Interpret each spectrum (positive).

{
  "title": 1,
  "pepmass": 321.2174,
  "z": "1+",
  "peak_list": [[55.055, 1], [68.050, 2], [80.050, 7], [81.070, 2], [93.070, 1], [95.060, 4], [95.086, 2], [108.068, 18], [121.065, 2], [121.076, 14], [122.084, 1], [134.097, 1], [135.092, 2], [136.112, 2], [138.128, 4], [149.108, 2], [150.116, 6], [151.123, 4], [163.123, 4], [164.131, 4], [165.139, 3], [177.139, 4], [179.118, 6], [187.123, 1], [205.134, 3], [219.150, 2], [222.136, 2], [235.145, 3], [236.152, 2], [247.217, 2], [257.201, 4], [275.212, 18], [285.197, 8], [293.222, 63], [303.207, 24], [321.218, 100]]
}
The ion is C18H29N2O3+. Retention 5.5 min.
Assigned peaks: 80.050: C5H6N+; 95.060: C5H7N2+; 108.068: C6H8N2+•; 121.076: C7H9N2+; 138.128: C9H16N+; 151.123: C9H15N2+; 163.123: C10H15N2+; 165.139: C10H17N2+; 177.139: C11H17N2+; 179.118: C10H15N2O+; 205.134: C12H17N2O+; 235.145: C13H19N2O2+ loss of C5H10O; 257.201: C17H25N2+ loss of CH2O2 + H2O; 275.212: C17H27N2O+ loss of CH2O2; 285.197: C18H25N2O+ loss of 2 H2O; 293.222: C17H29N2O2+ loss of CO; 303.207: C18H27N2O2+ loss of H2O; 321.218: precursor

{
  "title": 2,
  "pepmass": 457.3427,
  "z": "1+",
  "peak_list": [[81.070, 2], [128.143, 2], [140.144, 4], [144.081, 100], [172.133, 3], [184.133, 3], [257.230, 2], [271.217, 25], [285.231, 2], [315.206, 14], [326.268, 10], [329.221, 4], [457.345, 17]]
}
Likely formula C28H44N2O3 ([M+H]+, ion C28H45N2O3+). Class: Indoles and derivatives. Retention 5.6 min.
Assigned peaks: 144.081: C10H10N+; 271.217: C18H27N2+; 315.206: C19H27N2O2+; 326.268: C19H36NO3+; 457.345: precursor

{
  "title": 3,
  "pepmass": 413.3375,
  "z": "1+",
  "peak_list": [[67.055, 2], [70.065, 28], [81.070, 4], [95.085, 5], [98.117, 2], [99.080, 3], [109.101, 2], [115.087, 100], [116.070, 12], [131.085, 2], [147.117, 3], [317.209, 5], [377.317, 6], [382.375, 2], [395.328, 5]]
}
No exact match. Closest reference: FA 16:1 amide of ornithine ([M+H]+ 369.3112), shifted by +44.0262 (+C2H4O). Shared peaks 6, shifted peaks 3. So [M+H]+ of C23H44N2O4. Treat the relationship as a lead only. Retention 5.7 min.
Assigned peaks: 67.055: C5H7+; 70.065: C4H8N+; 81.070: C6H9+; 95.085: C7H11+; 99.080: C6H11O+; 109.101: C8H13+; 115.087: C5H11N2O+; 116.070: C5H10NO2+; 131.085: C10H11+; 377.317: C23H41N2O2+ loss of 2 H2O

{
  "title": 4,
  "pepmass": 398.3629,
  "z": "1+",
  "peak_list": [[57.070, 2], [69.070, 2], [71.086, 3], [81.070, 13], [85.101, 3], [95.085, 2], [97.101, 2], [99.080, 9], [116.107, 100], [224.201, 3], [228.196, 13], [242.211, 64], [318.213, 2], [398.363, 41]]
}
The ion is C24H48NO3+. Retention 6.0 min.
Assigned peaks: 81.070: C6H9+; 99.080: C6H11O+; 116.107: C6H14NO+; 228.196: C13H26NO2+; 242.211: C14H28NO2+; 398.363: precursor

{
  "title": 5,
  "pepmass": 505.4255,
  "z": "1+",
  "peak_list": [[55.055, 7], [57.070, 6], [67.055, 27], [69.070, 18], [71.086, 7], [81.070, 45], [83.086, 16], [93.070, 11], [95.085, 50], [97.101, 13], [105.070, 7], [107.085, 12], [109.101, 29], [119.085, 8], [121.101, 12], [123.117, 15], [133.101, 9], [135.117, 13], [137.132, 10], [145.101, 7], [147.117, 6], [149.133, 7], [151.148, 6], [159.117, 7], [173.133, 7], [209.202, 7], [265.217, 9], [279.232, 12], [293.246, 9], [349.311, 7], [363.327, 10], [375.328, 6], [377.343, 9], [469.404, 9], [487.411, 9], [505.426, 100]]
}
The ion is C32H57O4+. Retention 6.0 min.
Assigned peaks: 55.055: C4H7+; 57.070: C4H9+; 67.055: C5H7+; 69.070: C5H9+; 71.086: C5H11+; 81.070: C6H9+; 83.086: C6H11+; 93.070: C7H9+; 95.085: C7H11+; 97.101: C7H13+; 105.070: C8H9+; 107.085: C8H11+; 109.101: C8H13+; 119.085: C9H11+; 123.117: C9H15+; 133.101: C10H13+; 135.117: C10H15+; 137.132: C10H17+; 145.101: C11H13+; 147.117: C11H15+; 149.133: C11H17+; 151.148: C11H19+; 159.117: C12H15+; 173.133: C13H17+; 265.217: C17H29O2+; 279.232: C18H31O2+; 349.311: C23H41O2+; 363.327: C24H43O2+; 469.404: C32H53O2+ loss of 2 H2O; 505.426: precursor

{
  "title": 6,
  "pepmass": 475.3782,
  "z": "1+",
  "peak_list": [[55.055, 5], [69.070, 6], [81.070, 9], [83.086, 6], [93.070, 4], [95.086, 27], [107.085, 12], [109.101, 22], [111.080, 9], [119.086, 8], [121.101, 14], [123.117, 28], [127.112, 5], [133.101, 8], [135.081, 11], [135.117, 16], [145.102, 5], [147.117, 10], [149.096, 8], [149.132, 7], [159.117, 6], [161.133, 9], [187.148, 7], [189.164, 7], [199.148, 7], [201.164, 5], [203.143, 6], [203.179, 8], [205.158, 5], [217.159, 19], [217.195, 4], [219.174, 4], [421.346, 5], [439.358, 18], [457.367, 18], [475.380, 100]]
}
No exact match. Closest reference: Panaxatriol, CC1(C)CCCC(C)(C2CCC3(C)C2C(O)CC2C4(C)CCC(O)C(C)(C)C4C(O)CC23C)O1 ([M+H]+ 477.3938), shifted by -2.0157 (-H2). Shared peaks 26, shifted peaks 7. Ion C30H51O4+, neutral C30H50O4. The link is tentative. Retention 6.0 min.
Assigned peaks: 55.055: C4H7+; 69.070: C5H9+; 81.070: C6H9+; 83.086: C6H11+; 93.070: C7H9+; 95.086: C7H11+; 107.085: C8H11+; 109.101: C8H13+; 119.086: C9H11+; 123.117: C9H15+; 127.112: C8H15O+; 133.101: C10H13+; 135.117: C10H15+; 145.102: C11H13+; 147.117: C11H15+; 149.096: C10H13O+; 149.132: C11H17+; 159.117: C12H15+; 161.133: C12H17+; 187.148: C14H19+; 189.164: C14H21+; 199.148: C15H19+; 201.164: C15H21+; 203.143: C14H19O+; 203.179: C15H23+; 205.158: C14H21O+; 217.195: C16H25+; 421.346: C30H45O+ loss of 3 H2O; 439.358: C30H47O2+ loss of 2 H2O; 457.367: C30H49O3+ loss of H2O; 475.380: precursor

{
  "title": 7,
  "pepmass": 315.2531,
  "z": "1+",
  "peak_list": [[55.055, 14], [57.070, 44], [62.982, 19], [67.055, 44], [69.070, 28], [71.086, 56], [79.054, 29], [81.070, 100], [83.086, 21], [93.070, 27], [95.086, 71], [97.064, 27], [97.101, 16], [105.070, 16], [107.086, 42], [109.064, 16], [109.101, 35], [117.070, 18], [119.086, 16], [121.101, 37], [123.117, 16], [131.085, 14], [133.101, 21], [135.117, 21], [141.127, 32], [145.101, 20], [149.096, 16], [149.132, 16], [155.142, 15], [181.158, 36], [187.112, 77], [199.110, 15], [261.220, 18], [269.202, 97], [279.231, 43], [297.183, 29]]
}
Likely formula C18H34O4 ([M+H]+, ion C18H35O4+). Retention 6.0 min.
Assigned peaks: 55.055: C4H7+; 57.070: C4H9+; 67.055: C5H7+; 69.070: C5H9+; 71.086: C5H11+; 79.054: C6H7+; 81.070: C6H9+; 83.086: C6H11+; 93.070: C7H9+; 95.086: C7H11+; 97.064: C6H9O+; 97.101: C7H13+; 105.070: C8H9+; 107.086: C8H11+; 109.064: C7H9O+; 109.101: C8H13+; 117.070: C9H9+; 119.086: C9H11+; 123.117: C9H15+; 131.085: C10H11+; 133.101: C10H13+; 135.117: C10H15+; 141.127: C9H17O+; 145.101: C11H13+; 149.096: C10H13O+; 149.132: C11H17+; 155.142: C10H19O+; 181.158: C12H21O+; 279.231: C18H31O2+ loss of 2 H2O

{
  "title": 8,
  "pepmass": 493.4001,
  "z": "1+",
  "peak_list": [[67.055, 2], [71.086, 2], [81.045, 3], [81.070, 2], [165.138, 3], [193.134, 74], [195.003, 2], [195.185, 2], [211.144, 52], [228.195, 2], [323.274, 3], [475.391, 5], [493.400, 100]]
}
Best ion formula, uncertain: C29H53N2O4+. Retention 6.0 min.
Assigned peaks: 165.138: C10H17N2+; 193.134: C11H17N2O+; 211.144: C11H19N2O2+; 475.391: C29H51N2O3+ loss of H2O; 493.400: precursor

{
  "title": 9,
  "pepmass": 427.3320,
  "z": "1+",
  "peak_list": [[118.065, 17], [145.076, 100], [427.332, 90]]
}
The ion is C27H43N2O2+. Retention 6.1 min.
Assigned peaks: 118.065: C8H8N+; 145.076: C9H9N2+; 427.332: precursor

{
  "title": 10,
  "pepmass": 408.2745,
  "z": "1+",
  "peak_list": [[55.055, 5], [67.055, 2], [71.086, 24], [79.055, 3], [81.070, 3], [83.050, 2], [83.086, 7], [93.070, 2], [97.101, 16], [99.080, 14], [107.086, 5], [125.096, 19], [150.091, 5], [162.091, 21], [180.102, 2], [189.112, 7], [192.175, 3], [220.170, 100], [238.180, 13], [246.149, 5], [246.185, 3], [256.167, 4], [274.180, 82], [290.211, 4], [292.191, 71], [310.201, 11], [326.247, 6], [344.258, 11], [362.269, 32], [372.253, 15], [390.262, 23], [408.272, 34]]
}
The ion is C23H38NO5+. Retention 6.2 min.
Assigned peaks: 55.055: C4H7+; 71.086: C5H11+; 83.086: C6H11+; 97.101: C7H13+; 99.080: C6H11O+; 107.086: C8H11+; 125.096: C8H13O+; 150.091: C9H12NO+; 162.091: C10H12NO+; 189.112: C9H17O4+; 220.170: C14H22NO+; 238.180: C14H24NO2+; 246.149: C15H20NO2+; 274.180: C17H24NO2+; 290.211: C18H28NO2+; 292.191: C17H26NO3+; 310.201: C17H28NO4+ loss of C6H10O; 344.258: C22H34NO2+ loss of CH2O2 + H2O; 362.269: C22H36NO3+ loss of CH2O2; 372.253: C23H34NO3+ loss of 2 H2O; 408.272: precursor

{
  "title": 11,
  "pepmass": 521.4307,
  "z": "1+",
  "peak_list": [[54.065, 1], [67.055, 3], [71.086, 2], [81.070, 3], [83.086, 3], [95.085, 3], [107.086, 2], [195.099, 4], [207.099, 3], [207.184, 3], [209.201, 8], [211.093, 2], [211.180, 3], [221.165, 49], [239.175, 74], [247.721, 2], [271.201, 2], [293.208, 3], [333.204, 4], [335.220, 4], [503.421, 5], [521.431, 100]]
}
Best ion formula, uncertain: C31H57N2O4+. Retention 6.2 min.
Assigned peaks: 83.086: C6H11+; 95.085: C7H11+; 209.201: C13H25N2+; 211.180: C12H23N2O+; 221.165: C13H21N2O+; 239.175: C13H23N2O2+; 503.421: C31H55N2O3+ loss of H2O; 521.431: precursor

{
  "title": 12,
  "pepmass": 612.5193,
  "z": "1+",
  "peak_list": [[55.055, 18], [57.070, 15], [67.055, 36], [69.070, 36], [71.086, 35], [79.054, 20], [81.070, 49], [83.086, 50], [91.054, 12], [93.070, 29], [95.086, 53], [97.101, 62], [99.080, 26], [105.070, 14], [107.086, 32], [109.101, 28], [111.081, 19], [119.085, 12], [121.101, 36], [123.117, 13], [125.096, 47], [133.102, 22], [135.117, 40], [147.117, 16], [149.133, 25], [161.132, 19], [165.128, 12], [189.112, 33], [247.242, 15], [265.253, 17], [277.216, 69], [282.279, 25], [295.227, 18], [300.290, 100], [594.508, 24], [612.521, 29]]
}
C36H70NO6+ fits the precursor and fragments; [M+H]+ of C36H69NO6. Structure not assigned. Retention 6.3 min.
Assigned peaks: 55.055: C4H7+; 57.070: C4H9+; 67.055: C5H7+; 69.070: C5H9+; 71.086: C5H11+; 79.054: C6H7+; 81.070: C6H9+; 83.086: C6H11+; 91.054: C7H7+; 93.070: C7H9+; 95.086: C7H11+; 97.101: C7H13+; 99.080: C6H11O+; 105.070: C8H9+; 107.086: C8H11+; 109.101: C8H13+; 111.081: C7H11O+; 119.085: C9H11+; 123.117: C9H15+; 125.096: C8H13O+; 133.102: C10H13+; 135.117: C10H15+; 147.117: C11H15+; 149.133: C11H17+; 161.132: C12H17+; 165.128: C11H17O+; 189.112: C9H17O4+; 247.242: C18H31+; 265.253: C18H33O+; 277.216: C18H29O2+; 282.279: C18H36NO+; 295.227: C18H31O3+; 300.290: C18H38NO2+; 594.508: C36H68NO5+ loss of H2O; 612.521: precursor

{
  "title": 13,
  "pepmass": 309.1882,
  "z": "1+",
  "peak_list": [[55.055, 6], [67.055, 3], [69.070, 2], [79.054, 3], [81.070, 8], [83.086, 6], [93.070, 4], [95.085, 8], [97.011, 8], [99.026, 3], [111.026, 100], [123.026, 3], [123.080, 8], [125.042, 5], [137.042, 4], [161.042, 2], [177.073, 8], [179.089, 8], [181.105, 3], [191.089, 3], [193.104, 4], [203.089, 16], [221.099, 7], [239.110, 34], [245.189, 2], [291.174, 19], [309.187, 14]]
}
Precursor ion composition C18H29O2S+; no structure assigned. Retention 6.3 min.
Assigned peaks: 55.055: C4H7+; 81.070: C6H9+; 83.086: C6H11+; 95.085: C7H11+; 97.011: C5H5S+; 111.026: C6H7S+; 123.080: C8H11O+; 125.042: C7H9S+; 137.042: C8H9S+; 177.073: C11H13S+; 179.089: C11H15S+; 193.104: C12H17S+; 221.099: C13H17OS+ loss of C5H12O; 239.110: C13H19O2S+ loss of C5H10; 309.187: precursor

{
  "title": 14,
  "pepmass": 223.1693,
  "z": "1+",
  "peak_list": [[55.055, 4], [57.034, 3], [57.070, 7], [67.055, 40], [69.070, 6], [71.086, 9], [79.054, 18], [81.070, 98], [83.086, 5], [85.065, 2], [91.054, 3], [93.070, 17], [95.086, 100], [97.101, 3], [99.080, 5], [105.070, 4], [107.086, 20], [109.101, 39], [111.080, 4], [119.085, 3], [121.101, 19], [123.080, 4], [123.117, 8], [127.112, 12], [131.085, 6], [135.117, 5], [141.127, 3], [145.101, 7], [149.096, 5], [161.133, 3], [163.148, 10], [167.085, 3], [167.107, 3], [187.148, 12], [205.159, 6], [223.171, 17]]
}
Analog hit: FA 20:2;O | [M+H-H2O]+ | delta -84.0939 | -C6H12. (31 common, 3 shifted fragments) That gives C14H23O2+. Treat the relationship as a lead only. Retention 6.3 min.
Assigned peaks: 55.055: C4H7+; 57.070: C4H9+; 67.055: C5H7+; 69.070: C5H9+; 71.086: C5H11+; 79.054: C6H7+; 81.070: C6H9+; 83.086: C6H11+; 85.065: C5H9O+; 91.054: C7H7+; 93.070: C7H9+; 95.086: C7H11+; 97.101: C7H13+; 99.080: C6H11O+; 105.070: C8H9+; 107.086: C8H11+; 109.101: C8H13+; 111.080: C7H11O+; 119.085: C9H11+; 123.080: C8H11O+; 123.117: C9H15+; 135.117: C10H15+ loss of C4H8O2; 145.101: C11H13+ loss of C3H10O2; 149.096: C10H13O+ loss of C4H10O; 161.133: C12H17+ loss of C2H6O2; 163.148: C12H19+ loss of C2H4O2; 187.148: C14H19+ loss of 2 H2O; 205.159: C14H21O+ loss of H2O; 223.171: precursor

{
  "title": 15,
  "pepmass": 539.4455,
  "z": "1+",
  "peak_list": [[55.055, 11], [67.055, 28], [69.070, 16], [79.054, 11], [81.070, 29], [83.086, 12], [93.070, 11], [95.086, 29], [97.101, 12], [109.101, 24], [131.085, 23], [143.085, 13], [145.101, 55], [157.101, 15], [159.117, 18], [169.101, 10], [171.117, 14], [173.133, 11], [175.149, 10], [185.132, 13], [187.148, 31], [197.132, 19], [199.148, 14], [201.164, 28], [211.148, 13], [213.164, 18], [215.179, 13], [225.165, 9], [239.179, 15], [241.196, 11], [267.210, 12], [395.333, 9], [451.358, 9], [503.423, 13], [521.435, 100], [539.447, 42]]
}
Best ion formula, uncertain: C36H59O3+. Retention 6.4 min.
Assigned peaks: 55.055: C4H7+; 67.055: C5H7+; 69.070: C5H9+; 79.054: C6H7+; 81.070: C6H9+; 83.086: C6H11+; 93.070: C7H9+; 95.086: C7H11+; 97.101: C7H13+; 109.101: C8H13+; 131.085: C10H11+; 143.085: C11H11+; 145.101: C11H13+; 157.101: C12H13+; 159.117: C12H15+; 169.101: C13H13+; 171.117: C13H15+; 173.133: C13H17+; 175.149: C13H19+; 185.132: C14H17+; 187.148: C14H19+; 197.132: C15H17+; 199.148: C15H19+; 201.164: C15H21+; 211.148: C16H19+; 213.164: C16H21+; 215.179: C16H23+; 225.165: C17H21+; 239.179: C18H23+; 241.196: C18H25+; 267.210: C20H27+; 451.358: C31H47O2+ loss of C5H12O; 521.435: C36H57O2+ loss of H2O; 539.447: precursor

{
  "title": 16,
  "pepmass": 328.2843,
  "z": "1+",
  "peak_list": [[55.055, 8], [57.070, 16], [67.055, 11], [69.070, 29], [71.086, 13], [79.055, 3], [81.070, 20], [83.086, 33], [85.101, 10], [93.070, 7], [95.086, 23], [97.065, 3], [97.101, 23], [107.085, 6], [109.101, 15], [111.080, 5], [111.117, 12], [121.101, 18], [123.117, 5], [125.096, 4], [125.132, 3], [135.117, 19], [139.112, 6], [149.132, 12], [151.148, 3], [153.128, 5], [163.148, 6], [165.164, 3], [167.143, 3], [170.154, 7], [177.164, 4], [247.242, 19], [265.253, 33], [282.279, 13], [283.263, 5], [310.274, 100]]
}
The ion is C19H38NO3+. Retention 6.6 min.
Assigned peaks: 55.055: C4H7+; 57.070: C4H9+; 67.055: C5H7+; 69.070: C5H9+; 71.086: C5H11+; 81.070: C6H9+; 83.086: C6H11+; 85.101: C6H13+; 93.070: C7H9+; 95.086: C7H11+; 97.101: C7H13+; 107.085: C8H11+; 109.101: C8H13+; 111.080: C7H11O+; 111.117: C8H15+; 123.117: C9H15+; 135.117: C10H15+; 139.112: C9H15O+; 149.132: C11H17+; 153.128: C10H17O+; 163.148: C12H19+; 170.154: C10H20NO+; 247.242: C18H31+ loss of CH7NO3; 265.253: C18H33O+ loss of CH5NO2; 282.279: C18H36NO+ loss of CH2O2; 283.263: C18H35O2+ loss of CH3NO; 310.274: C19H36NO2+ loss of H2O

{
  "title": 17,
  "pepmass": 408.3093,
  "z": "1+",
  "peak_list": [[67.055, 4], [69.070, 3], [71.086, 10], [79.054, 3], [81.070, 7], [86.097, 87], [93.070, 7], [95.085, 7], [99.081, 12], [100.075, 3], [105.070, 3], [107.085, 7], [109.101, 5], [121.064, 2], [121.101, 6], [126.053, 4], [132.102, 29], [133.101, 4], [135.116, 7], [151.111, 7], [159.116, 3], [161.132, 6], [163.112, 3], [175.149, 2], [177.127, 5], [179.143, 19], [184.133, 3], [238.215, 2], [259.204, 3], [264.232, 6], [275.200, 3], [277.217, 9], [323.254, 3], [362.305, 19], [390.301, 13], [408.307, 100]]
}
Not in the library, but it fragments like FA 16:2 amide of leucine offset by +42.0106 = +C2H2O. 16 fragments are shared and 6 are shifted. Ion C24H42NO4+, neutral C24H41NO4. Treat the relationship as a lead only. Retention 6.7 min.
Assigned peaks: 67.055: C5H7+; 69.070: C5H9+; 71.086: C5H11+; 79.054: C6H7+; 81.070: C6H9+; 86.097: C5H12N+; 93.070: C7H9+; 95.085: C7H11+; 99.081: C6H11O+; 105.070: C8H9+; 107.085: C8H11+; 109.101: C8H13+; 121.064: C8H9O+; 132.102: C6H14NO2+; 133.101: C10H13+; 135.116: C10H15+; 151.111: C10H15O+; 161.132: C12H17+; 163.112: C11H15O+; 175.149: C13H19+; 177.127: C12H17O+; 179.143: C12H19O+; 264.232: C17H30NO+; 277.217: C18H29O2+; 362.305: C23H40NO2+ loss of CH2O2; 408.307: precursor

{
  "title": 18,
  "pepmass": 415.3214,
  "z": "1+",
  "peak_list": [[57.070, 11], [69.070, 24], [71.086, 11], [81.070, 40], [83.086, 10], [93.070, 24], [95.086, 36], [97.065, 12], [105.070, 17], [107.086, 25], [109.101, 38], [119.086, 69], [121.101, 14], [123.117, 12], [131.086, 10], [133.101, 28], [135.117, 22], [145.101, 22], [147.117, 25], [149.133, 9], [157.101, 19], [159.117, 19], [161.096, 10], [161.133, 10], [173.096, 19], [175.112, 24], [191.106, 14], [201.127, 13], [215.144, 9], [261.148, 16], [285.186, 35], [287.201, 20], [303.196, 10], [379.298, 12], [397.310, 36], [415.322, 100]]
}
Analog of 7-Oxocholesterol (CC(C)CCCC(C)C1CCC2C3C(=O)C=C4CC(O)CCC4(C)C3CCC12C); mass difference +13.9793, +O -H2. 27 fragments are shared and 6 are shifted. Ion C27H43O3+, neutral C27H42O3. The formula is firmer than the structure. Retention 6.7 min.
Assigned peaks: 57.070: C4H9+; 69.070: C5H9+; 81.070: C6H9+; 83.086: C6H11+; 93.070: C7H9+; 95.086: C7H11+; 97.065: C6H9O+; 105.070: C8H9+; 107.086: C8H11+; 109.101: C8H13+; 119.086: C9H11+; 123.117: C9H15+; 131.086: C10H11+; 133.101: C10H13+; 135.117: C10H15+; 145.101: C11H13+; 147.117: C11H15+; 149.133: C11H17+; 157.101: C12H13+; 159.117: C12H15+; 161.096: C11H13O+; 173.096: C12H13O+; 175.112: C12H15O+; 191.106: C12H15O2+; 201.127: C14H17O+; 379.298: C27H39O+ loss of 2 H2O; 397.310: C27H41O2+ loss of H2O; 415.322: precursor

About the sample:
Source given for the study: environmental samples
Instrument: Q Exactive
Method: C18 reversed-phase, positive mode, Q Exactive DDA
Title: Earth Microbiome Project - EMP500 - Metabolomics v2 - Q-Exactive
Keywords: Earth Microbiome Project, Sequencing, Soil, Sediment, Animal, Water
